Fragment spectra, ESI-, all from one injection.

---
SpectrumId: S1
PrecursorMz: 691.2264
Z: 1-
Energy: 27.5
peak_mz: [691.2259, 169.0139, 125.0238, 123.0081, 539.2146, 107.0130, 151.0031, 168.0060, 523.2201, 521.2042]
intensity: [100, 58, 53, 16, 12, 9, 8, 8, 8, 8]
ion: ["C33H39O16- (precursor)", "C7H5O5-", "C6H5O3-", null, "C26H35O12-", null, null, "C7H4O5-•", "C26H35O11-", "C26H33O11-"]
-> Ion C33H39O16-, likely [M-H]- of C33H40O16; structure open. Confidence 0.95.

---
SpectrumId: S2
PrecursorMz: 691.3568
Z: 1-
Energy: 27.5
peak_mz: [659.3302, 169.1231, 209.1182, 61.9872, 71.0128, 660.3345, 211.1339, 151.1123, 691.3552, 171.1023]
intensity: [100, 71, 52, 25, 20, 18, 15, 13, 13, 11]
ion: ["C32H51O14-", "C10H17O2-", "C12H17O3-", null, null, null, "C12H19O3-", "C10H15O-", "C33H55O15- (precursor)", "C9H15O3-"]
-> The ion is C33H55O15-. Confidence 0.93.

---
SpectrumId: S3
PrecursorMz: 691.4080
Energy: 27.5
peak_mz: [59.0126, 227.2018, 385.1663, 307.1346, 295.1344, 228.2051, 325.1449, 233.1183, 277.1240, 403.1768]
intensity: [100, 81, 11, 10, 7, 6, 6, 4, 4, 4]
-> No annotation.

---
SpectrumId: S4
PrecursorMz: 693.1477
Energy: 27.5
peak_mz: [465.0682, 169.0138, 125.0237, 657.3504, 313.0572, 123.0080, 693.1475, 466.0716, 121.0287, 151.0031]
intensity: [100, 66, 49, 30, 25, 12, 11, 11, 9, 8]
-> No confident match or formula.

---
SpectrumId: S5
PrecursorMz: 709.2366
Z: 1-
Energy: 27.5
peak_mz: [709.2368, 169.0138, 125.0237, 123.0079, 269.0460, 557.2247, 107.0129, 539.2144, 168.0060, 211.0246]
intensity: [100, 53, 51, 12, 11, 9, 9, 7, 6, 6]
ion: ["C33H41O17- (precursor)", "C7H5O5-", "C6H5O3-", null, "C15H9O5-", "C26H37O13-", null, "C26H35O12-", "C7H4O5-•", "C9H7O6-"]
-> Ion C33H41O17-, likely [M-H]- of C33H42O17; structure open. Confidence 0.96.

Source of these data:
Organism listed for the study: Vernicia fordii
MS platform: Q Exactive
Data set: Reference metabolome of Vernicia fordii, several tissues, redundant spectra removed
